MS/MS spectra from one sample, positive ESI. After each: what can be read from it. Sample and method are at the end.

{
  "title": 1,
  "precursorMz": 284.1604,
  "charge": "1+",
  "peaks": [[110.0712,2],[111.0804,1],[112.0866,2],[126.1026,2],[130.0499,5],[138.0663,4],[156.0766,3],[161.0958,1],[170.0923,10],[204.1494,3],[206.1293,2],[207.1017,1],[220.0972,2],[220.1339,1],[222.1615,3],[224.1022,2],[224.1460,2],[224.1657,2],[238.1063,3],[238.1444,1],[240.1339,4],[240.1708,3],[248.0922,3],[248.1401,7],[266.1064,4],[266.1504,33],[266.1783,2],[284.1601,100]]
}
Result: Best ion formula, uncertain: C13H22N3O4+. Eluted at 3.3 min.
Peak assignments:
- 284.1601 C13H22N3O4+ (precursor)
- 266.1504 C13H20N3O3+
- 248.1401 C13H18N3O2+
- 240.1708 C12H22N3O2+
- 240.1339 C11H18N3O3+
- 224.1022 C10H14N3O3+
- 220.0972 C12H14NO3+
- 206.1293 C11H16N3O+
- 204.1494 C12H18N3+
- 170.0923 C7H12N3O2+
- 161.0958 C11H13O+
- 156.0766 C6H10N3O2+
- 138.0663 C6H8N3O+
- 130.0499 C5H8NO3+
- 126.1026 C6H12N3+
- 112.0866 C5H10N3+
- 111.0804 C7H11O+
- 110.0712 C5H8N3+

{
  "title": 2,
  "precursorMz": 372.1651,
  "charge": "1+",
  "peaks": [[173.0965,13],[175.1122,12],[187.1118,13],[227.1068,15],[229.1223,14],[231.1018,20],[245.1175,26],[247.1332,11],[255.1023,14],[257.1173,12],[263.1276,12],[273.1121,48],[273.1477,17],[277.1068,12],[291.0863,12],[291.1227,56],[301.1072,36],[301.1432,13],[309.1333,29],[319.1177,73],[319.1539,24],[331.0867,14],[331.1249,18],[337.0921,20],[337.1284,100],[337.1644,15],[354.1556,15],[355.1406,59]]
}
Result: Ion C17H26NO8+, likely [M+NH4]+ of C17H22O8; structure open. Eluted at 3.3 min.
Peak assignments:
- 354.1556 C17H24NO7+
- 337.1284 C17H21O7+
- 331.1249 C14H21NO8+•
- 319.1177 C17H19O6+
- 309.1333 C16H21O6+
- 301.1072 C17H17O5+
- 291.1227 C16H19O5+
- 291.0863 C15H15O6+
- 277.1068 C15H17O5+
- 273.1121 C16H17O4+
- 263.1276 C15H19O4+
- 257.1173 C16H17O3+
- 255.1023 C16H15O3+
- 247.1332 C15H19O3+
- 245.1175 C15H17O3+
- 231.1018 C14H15O3+
- 229.1223 C15H17O2+
- 227.1068 C15H15O2+
- 187.1118 C13H15O+
- 175.1122 C12H15O+
- 173.0965 C12H13O+

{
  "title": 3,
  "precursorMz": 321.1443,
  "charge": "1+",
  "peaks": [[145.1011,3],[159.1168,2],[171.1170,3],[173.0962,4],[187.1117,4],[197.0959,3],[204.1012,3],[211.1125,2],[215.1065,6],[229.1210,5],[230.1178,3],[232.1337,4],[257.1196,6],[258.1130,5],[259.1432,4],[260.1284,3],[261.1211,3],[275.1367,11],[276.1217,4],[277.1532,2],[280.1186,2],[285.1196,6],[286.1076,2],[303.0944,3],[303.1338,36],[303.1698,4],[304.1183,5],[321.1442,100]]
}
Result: Composition C16H21N2O5+; not identified further. Eluted at 3.4 min.
Peak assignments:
- 321.1442 C16H21N2O5+ (precursor)
- 304.1183 C16H18NO5+
- 303.1338 C16H19N2O4+
- 286.1076 C16H16NO4+
- 280.1186 C14H18NO5+
- 260.1284 C15H18NO3+
- 259.1432 C15H19N2O2+
- 258.1130 C15H16NO3+
- 232.1337 C14H18NO2+
- 230.1178 C14H16NO2+
- 215.1065 C14H15O2+
- 211.1125 C15H15O+
- 204.1012 C12H14NO2+
- 197.0959 C14H13O+
- 187.1117 C13H15O+
- 173.0962 C12H13O+
- 171.1170 C13H15+
- 159.1168 C12H15+
- 145.1011 C11H13+

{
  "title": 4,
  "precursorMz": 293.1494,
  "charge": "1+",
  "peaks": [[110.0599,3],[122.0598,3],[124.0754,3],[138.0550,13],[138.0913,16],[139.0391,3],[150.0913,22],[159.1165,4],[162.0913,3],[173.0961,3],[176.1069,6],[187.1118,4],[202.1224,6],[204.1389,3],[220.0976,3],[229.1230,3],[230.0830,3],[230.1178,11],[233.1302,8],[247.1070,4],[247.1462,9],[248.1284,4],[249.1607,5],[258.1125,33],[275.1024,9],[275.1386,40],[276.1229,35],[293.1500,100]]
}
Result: Composition C15H21N2O4+; not identified further. Eluted at 3.4 min.
Peak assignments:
- 293.1500 C15H21N2O4+ (precursor)
- 276.1229 C15H18NO4+
- 275.1386 C15H19N2O3+
- 258.1125 C15H16NO3+
- 248.1284 C14H18NO3+
- 247.1070 C13H15N2O3+
- 230.1178 C14H16NO2+
- 220.0976 C12H14NO3+
- 204.1389 C13H18NO+
- 202.1224 C13H16NO+
- 187.1118 C13H15O+
- 176.1069 C11H14NO+
- 173.0961 C12H13O+
- 162.0913 C10H12NO+
- 159.1165 C12H15+
- 150.0913 C9H12NO+
- 139.0391 C7H7O3+
- 138.0913 C8H12NO+
- 138.0550 C7H8NO2+
- 124.0754 C7H10NO+
- 122.0598 C7H8NO+
- 110.0599 C6H8NO+

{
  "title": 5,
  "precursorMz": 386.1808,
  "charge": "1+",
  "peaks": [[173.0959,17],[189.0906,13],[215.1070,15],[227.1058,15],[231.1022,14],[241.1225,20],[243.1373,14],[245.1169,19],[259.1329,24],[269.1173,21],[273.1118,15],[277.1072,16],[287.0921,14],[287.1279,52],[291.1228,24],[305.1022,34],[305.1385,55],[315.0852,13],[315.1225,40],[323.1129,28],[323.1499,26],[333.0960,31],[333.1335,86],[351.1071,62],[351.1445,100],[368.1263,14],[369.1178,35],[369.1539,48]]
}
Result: Ion C18H28NO8+, likely [M+NH4]+ of C18H24O8; structure open. Eluted at 3.5 min.
Peak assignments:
- 369.1539 C18H25O8+
- 351.1445 C18H23O7+
- 333.1335 C18H21O6+
- 323.1499 C17H23O6+
- 323.1129 C16H19O7+
- 315.1225 C18H19O5+
- 305.1385 C17H21O5+
- 305.1022 C16H17O6+
- 291.1228 C16H19O5+
- 287.1279 C17H19O4+
- 287.0921 C16H15O5+
- 277.1072 C15H17O5+
- 273.1118 C16H17O4+
- 269.1173 C17H17O3+
- 259.1329 C16H19O3+
- 245.1169 C15H17O3+
- 243.1373 C16H19O2+
- 241.1225 C16H17O2+
- 227.1058 C15H15O2+
- 189.0906 C12H13O2+
- 173.0959 C12H13O+

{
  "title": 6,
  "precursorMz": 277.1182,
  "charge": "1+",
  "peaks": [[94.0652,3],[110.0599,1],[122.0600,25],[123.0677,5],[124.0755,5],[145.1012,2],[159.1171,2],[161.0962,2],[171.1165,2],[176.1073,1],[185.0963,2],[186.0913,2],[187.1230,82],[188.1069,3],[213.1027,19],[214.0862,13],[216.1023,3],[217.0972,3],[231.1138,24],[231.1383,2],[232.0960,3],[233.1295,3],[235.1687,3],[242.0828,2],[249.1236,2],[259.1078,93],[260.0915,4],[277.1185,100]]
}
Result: Composition C14H17N2O4+; not identified further. Eluted at 3.5 min.
Peak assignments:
- 277.1185 C14H17N2O4+ (precursor)
- 260.0915 C14H14NO4+
- 259.1078 C14H15N2O3+
- 214.0862 C13H12NO2+
- 213.1027 C13H13N2O+
- 187.1230 C12H15N2+
- 124.0755 C7H10NO+
- 122.0600 C7H8NO+

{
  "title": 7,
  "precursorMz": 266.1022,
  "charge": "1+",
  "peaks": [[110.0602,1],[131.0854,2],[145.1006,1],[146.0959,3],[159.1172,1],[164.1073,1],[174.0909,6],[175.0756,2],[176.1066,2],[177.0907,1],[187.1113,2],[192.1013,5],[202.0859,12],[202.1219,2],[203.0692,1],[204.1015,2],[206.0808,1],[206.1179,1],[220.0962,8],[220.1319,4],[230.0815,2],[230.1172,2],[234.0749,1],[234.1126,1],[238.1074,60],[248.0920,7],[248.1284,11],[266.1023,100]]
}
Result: Composition C13H16NO5+; not identified further. Eluted at 3.5 min.
Peak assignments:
- 266.1023 C13H16NO5+ (precursor)
- 248.0920 C13H14NO4+
- 238.1074 C12H16NO4+
- 220.0962 C12H14NO3+
- 202.0859 C12H12NO2+
- 192.1013 C11H14NO2+
- 174.0909 C11H12NO+
- 146.0959 C10H12N+

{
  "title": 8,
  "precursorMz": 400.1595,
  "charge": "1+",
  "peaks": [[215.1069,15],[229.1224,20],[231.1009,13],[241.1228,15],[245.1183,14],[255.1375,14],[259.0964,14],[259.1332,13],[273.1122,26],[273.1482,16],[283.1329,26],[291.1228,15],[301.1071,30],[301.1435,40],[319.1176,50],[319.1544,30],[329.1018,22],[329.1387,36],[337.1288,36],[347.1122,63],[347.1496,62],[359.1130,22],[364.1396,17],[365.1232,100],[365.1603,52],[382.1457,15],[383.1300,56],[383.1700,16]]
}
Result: Ion C18H26NO9+, likely [M+NH4]+ of C18H22O9; structure open. Eluted at 3.5 min.
Peak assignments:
- 365.1232 C18H21O8+
- 364.1396 C18H22NO7+
- 347.1122 C18H19O7+
- 337.1288 C17H21O7+
- 329.1018 C18H17O6+
- 319.1176 C17H19O6+
- 301.1071 C17H17O5+
- 291.1228 C16H19O5+
- 273.1482 C17H21O3+
- 273.1122 C16H17O4+
- 259.1332 C16H19O3+
- 259.0964 C15H15O4+
- 255.1375 C17H19O2+
- 241.1228 C16H17O2+
- 231.1009 C14H15O3+
- 229.1224 C15H17O2+
- 215.1069 C14H15O2+

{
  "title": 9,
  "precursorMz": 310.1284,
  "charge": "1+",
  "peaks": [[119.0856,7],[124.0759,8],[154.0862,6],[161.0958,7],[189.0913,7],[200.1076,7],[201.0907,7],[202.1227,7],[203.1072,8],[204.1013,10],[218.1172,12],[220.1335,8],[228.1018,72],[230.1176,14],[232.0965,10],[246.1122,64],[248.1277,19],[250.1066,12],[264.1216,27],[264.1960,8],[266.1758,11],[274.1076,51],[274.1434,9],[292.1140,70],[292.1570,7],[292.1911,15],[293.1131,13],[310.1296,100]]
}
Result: Ion C15H20NO6+, likely [M+H]+ of C15H19NO6; structure open. Eluted at 3.6 min.
Peak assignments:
- 310.1296 C15H20NO6+ (precursor)
- 274.1076 C15H16NO4+
- 250.1066 C13H16NO4+
- 248.1277 C14H18NO3+
- 246.1122 C14H16NO3+
- 232.0965 C13H14NO3+
- 230.1176 C14H16NO2+
- 228.1018 C14H14NO2+
- 220.1335 C13H18NO2+
- 218.1172 C13H16NO2+
- 204.1013 C12H14NO2+
- 203.1072 C13H15O2+
- 202.1227 C13H16NO+
- 201.0907 C13H13O2+
- 200.1076 C13H14NO+
- 189.0913 C12H13O2+
- 161.0958 C11H13O+
- 154.0862 C8H12NO2+
- 124.0759 C7H10NO+
- 119.0856 C9H11+

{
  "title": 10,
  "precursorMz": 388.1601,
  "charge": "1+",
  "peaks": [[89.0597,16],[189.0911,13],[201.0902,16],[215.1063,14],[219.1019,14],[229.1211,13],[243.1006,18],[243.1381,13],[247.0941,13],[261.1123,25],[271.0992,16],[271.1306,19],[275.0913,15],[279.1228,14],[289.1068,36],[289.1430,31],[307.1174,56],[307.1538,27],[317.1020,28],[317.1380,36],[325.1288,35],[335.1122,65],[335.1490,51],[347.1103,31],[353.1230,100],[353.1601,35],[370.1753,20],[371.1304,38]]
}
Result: Ion C17H26NO9+, likely [M+NH4]+ of C17H22O9; structure open. Likely class: Prenol lipids. Eluted at 3.6 min.
Peak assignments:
- 353.1230 C17H21O8+
- 335.1122 C17H19O7+
- 325.1288 C16H21O7+
- 317.1020 C17H17O6+
- 307.1174 C16H19O6+
- 289.1068 C16H17O5+
- 279.1228 C15H19O5+
- 275.0913 C15H15O5+
- 261.1123 C15H17O4+
- 243.1381 C16H19O2+
- 243.1006 C15H15O3+
- 219.1019 C13H15O3+
- 215.1063 C14H15O2+
- 201.0902 C13H13O2+
- 189.0911 C12H13O2+
- 89.0597 C4H9O2+

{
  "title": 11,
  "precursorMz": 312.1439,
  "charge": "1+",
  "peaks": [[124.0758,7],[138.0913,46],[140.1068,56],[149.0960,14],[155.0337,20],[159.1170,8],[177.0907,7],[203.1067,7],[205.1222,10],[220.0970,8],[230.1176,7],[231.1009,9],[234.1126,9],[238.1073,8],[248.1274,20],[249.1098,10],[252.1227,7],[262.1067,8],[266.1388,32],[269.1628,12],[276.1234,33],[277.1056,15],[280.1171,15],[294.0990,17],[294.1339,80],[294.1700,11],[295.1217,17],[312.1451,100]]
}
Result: Ion C15H22NO6+, likely [M+H]+ of C15H21NO6; structure open. Eluted at 3.6 min.
Peak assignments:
- 312.1451 C15H22NO6+ (precursor)
- 294.1339 C15H20NO5+
- 280.1171 C14H18NO5+
- 276.1234 C15H18NO4+
- 266.1388 C14H20NO4+
- 262.1067 C14H16NO4+
- 252.1227 C13H18NO4+
- 248.1274 C14H18NO3+
- 238.1073 C12H16NO4+
- 234.1126 C13H16NO3+
- 231.1009 C14H15O3+
- 230.1176 C14H16NO2+
- 220.0970 C12H14NO3+
- 205.1222 C13H17O2+
- 203.1067 C13H15O2+
- 177.0907 C11H13O2+
- 159.1170 C12H15+
- 155.0337 C7H7O4+
- 149.0960 C10H13O+
- 140.1068 C8H14NO+
- 138.0913 C8H12NO+
- 124.0758 C7H10NO+

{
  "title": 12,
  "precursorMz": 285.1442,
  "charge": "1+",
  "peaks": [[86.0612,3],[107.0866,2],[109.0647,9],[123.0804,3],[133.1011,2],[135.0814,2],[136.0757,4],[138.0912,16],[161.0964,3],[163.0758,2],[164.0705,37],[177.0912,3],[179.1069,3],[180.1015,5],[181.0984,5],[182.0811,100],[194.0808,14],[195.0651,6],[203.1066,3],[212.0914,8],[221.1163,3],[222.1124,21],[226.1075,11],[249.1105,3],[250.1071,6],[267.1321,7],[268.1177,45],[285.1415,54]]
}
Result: No annotation. Eluted at 3.6 min.

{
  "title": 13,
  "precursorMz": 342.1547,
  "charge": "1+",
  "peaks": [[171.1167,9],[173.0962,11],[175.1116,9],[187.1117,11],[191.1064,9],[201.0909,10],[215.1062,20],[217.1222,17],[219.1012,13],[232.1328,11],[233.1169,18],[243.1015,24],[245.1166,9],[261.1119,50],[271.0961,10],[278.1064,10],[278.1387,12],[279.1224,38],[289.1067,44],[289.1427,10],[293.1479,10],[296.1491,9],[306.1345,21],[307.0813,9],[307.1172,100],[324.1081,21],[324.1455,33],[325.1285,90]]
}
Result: No annotation. Eluted at 3.6 min.

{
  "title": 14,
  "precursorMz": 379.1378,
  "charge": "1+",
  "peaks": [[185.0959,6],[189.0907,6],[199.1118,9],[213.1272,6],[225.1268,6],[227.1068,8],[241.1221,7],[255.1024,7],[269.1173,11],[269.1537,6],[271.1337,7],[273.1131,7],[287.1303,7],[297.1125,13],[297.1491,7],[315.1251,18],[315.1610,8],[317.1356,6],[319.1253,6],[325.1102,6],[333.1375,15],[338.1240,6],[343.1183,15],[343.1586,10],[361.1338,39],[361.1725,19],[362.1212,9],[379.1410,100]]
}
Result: Unknown. Eluted at 3.8 min.

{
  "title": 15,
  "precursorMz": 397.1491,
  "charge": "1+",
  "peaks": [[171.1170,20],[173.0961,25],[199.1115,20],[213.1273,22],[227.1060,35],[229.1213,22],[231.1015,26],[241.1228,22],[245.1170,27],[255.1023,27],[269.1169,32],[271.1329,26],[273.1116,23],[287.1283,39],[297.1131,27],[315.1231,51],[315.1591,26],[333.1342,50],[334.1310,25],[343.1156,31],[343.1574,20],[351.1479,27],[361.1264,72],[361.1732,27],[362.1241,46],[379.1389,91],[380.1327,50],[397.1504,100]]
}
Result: Composition C19H25O9+; not identified further. Eluted at 3.8 min.
Peak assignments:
- 397.1504 C19H25O9+ (precursor)
- 379.1389 C19H23O8+
- 333.1342 C18H21O6+
- 315.1231 C18H19O5+
- 297.1131 C18H17O4+
- 287.1283 C17H19O4+
- 273.1116 C16H17O4+
- 271.1329 C17H19O3+
- 269.1169 C17H17O3+
- 255.1023 C16H15O3+
- 245.1170 C15H17O3+
- 241.1228 C16H17O2+
- 231.1015 C14H15O3+
- 229.1213 C15H17O2+
- 227.1060 C15H15O2+
- 213.1273 C15H17O+
- 199.1115 C14H15O+
- 173.0961 C12H13O+
- 171.1170 C13H15+

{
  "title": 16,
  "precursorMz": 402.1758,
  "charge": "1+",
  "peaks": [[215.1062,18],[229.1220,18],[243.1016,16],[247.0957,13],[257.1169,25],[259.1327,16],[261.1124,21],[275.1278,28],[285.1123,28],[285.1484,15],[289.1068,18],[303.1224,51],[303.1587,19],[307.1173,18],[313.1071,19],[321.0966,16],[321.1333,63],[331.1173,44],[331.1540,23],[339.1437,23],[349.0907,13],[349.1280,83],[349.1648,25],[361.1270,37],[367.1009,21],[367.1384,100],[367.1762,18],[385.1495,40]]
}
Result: Ion C18H28NO9+, likely [M+NH4]+ of C18H24O9; structure open. Eluted at 3.8 min.
Peak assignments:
- 385.1495 C18H25O9+
- 367.1384 C18H23O8+
- 349.1280 C18H21O7+
- 339.1437 C17H23O7+
- 331.1173 C18H19O6+
- 321.1333 C17H21O6+
- 321.0966 C16H17O7+
- 313.1071 C18H17O5+
- 307.1173 C16H19O6+
- 303.1224 C17H19O5+
- 289.1068 C16H17O5+
- 285.1123 C17H17O4+
- 275.1278 C16H19O4+
- 261.1124 C15H17O4+
- 259.1327 C16H19O3+
- 257.1169 C16H17O3+
- 243.1016 C15H15O3+
- 229.1220 C15H17O2+
- 215.1062 C14H15O2+

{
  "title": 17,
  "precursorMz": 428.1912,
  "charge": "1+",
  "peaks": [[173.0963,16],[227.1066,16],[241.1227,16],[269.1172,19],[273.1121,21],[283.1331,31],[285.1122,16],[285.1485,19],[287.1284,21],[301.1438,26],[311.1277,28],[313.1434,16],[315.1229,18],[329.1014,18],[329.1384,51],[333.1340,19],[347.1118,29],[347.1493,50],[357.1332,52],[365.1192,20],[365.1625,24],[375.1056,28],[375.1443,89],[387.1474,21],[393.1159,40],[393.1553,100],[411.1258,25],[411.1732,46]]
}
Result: Ion C20H30NO9+, likely [M+NH4]+ of C20H26O9; structure open. Eluted at 3.9 min.
Peak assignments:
- 393.1553 C20H25O8+
- 375.1443 C20H23O7+
- 357.1332 C20H21O6+
- 347.1493 C19H23O6+
- 347.1118 C18H19O7+
- 333.1340 C18H21O6+
- 329.1384 C19H21O5+
- 329.1014 C18H17O6+
- 315.1229 C18H19O5+
- 313.1434 C19H21O4+
- 311.1277 C19H19O4+
- 301.1438 C18H21O4+
- 287.1284 C17H19O4+
- 285.1485 C18H21O3+
- 285.1122 C17H17O4+
- 283.1331 C18H19O3+
- 269.1172 C17H17O3+
- 227.1066 C15H15O2+
- 173.0963 C12H13O+

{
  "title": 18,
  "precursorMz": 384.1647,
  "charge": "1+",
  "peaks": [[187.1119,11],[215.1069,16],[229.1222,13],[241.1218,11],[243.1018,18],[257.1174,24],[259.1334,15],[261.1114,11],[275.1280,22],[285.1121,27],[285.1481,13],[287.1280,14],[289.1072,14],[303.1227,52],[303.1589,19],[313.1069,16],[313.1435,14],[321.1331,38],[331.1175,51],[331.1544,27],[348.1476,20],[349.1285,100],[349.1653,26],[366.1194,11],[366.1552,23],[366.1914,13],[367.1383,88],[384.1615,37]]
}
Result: Composition C18H26NO8+; not identified further. Eluted at 3.9 min.
Peak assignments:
- 384.1615 C18H26NO8+ (precursor)
- 367.1383 C18H23O8+
- 366.1552 C18H24NO7+
- 349.1285 C18H21O7+
- 331.1175 C18H19O6+
- 321.1331 C17H21O6+
- 313.1069 C18H17O5+
- 303.1227 C17H19O5+
- 289.1072 C16H17O5+
- 287.1280 C17H19O4+
- 285.1121 C17H17O4+
- 275.1280 C16H19O4+
- 261.1114 C15H17O4+
- 259.1334 C16H19O3+
- 257.1174 C16H17O3+
- 243.1018 C15H15O3+
- 241.1218 C16H17O2+
- 229.1222 C15H17O2+
- 215.1069 C14H15O2+
- 187.1119 C13H15O+

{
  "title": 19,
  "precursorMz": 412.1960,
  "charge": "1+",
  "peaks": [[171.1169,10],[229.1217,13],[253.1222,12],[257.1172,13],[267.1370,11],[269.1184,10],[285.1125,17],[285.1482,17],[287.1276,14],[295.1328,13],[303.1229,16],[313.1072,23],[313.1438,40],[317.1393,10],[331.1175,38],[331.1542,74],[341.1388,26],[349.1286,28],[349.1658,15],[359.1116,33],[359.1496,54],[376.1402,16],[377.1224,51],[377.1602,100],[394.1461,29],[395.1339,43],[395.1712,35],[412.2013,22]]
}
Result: Ion C20H30NO8+, likely [M+NH4]+ of C20H26O8; structure open. Eluted at 3.9 min.
Peak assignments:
- 412.2013 C20H30NO8+ (precursor)
- 395.1712 C20H27O8+
- 377.1602 C20H25O7+
- 359.1496 C20H23O6+
- 349.1286 C18H21O7+
- 341.1388 C20H21O5+
- 331.1542 C19H23O5+
- 331.1175 C18H19O6+
- 317.1393 C18H21O5+
- 313.1438 C19H21O4+
- 313.1072 C18H17O5+
- 303.1229 C17H19O5+
- 295.1328 C19H19O3+
- 287.1276 C17H19O4+
- 285.1482 C18H21O3+
- 285.1125 C17H17O4+
- 267.1370 C18H19O2+
- 253.1222 C17H17O2+
- 229.1217 C15H17O2+
- 171.1169 C13H15+

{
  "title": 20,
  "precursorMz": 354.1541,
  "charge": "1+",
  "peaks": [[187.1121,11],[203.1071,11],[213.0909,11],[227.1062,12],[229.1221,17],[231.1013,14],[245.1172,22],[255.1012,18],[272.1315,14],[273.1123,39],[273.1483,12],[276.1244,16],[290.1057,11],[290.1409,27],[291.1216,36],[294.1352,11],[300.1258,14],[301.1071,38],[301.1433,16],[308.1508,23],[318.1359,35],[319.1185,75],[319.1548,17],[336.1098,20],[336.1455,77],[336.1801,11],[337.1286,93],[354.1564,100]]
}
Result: Composition C17H24NO7+; not identified further. Eluted at 3.9 min.
Peak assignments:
- 354.1564 C17H24NO7+ (precursor)
- 337.1286 C17H21O7+
- 319.1185 C17H19O6+
- 301.1071 C17H17O5+
- 291.1216 C16H19O5+
- 273.1123 C16H17O4+
- 255.1012 C16H15O3+
- 245.1172 C15H17O3+
- 231.1013 C14H15O3+
- 229.1221 C15H17O2+
- 227.1062 C15H15O2+
- 213.0909 C14H13O2+
- 203.1071 C13H15O2+
- 187.1121 C13H15O+

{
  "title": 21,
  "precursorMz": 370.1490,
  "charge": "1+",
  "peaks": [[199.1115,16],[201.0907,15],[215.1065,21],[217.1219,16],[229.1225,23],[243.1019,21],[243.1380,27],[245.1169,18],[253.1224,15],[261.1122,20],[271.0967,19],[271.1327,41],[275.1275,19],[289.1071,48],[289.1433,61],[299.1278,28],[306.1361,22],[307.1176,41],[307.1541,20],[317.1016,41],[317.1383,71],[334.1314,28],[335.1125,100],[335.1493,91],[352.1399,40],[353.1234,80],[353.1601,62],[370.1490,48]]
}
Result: Composition C17H24NO8+; not identified further. Eluted at 3.9 min.
Peak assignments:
- 370.1490 C17H24NO8+ (precursor)
- 353.1234 C17H21O8+
- 352.1399 C17H22NO7+
- 335.1125 C17H19O7+
- 317.1016 C17H17O6+
- 307.1176 C16H19O6+
- 289.1071 C16H17O5+
- 275.1275 C16H19O4+
- 271.0967 C16H15O4+
- 261.1122 C15H17O4+
- 245.1169 C15H17O3+
- 243.1380 C16H19O2+
- 243.1019 C15H15O3+
- 229.1225 C15H17O2+
- 217.1219 C14H17O2+
- 215.1065 C14H15O2+
- 201.0907 C13H13O2+
- 199.1115 C14H15O+

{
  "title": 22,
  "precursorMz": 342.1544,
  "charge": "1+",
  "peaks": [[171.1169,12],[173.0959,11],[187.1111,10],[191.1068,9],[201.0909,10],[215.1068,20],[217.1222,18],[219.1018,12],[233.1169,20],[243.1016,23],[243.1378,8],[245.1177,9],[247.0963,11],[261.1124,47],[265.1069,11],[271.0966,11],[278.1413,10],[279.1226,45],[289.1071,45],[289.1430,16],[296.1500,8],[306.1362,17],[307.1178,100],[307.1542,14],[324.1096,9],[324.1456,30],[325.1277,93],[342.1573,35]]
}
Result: Composition C16H24NO7+; not identified further. Eluted at 4.0 min.
Peak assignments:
- 342.1573 C16H24NO7+ (precursor)
- 325.1277 C16H21O7+
- 307.1178 C16H19O6+
- 296.1500 C15H22NO5+
- 289.1071 C16H17O5+
- 279.1226 C15H19O5+
- 271.0966 C16H15O4+
- 265.1069 C14H17O5+
- 261.1124 C15H17O4+
- 247.0963 C14H15O4+
- 245.1177 C15H17O3+
- 243.1016 C15H15O3+
- 233.1169 C14H17O3+
- 219.1018 C13H15O3+
- 217.1222 C14H17O2+
- 215.1068 C14H15O2+
- 201.0909 C13H13O2+
- 191.1068 C12H15O2+
- 187.1111 C13H15O+
- 173.0959 C12H13O+
- 171.1169 C13H15+

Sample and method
Source given for the study: environmental samples
Acquired on: Q Exactive
Material: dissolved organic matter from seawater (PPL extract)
Extract: solid phase extraction (PPL), methanol
Method: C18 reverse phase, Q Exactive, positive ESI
Study: Lab ETNP 2017 and 2018
Repository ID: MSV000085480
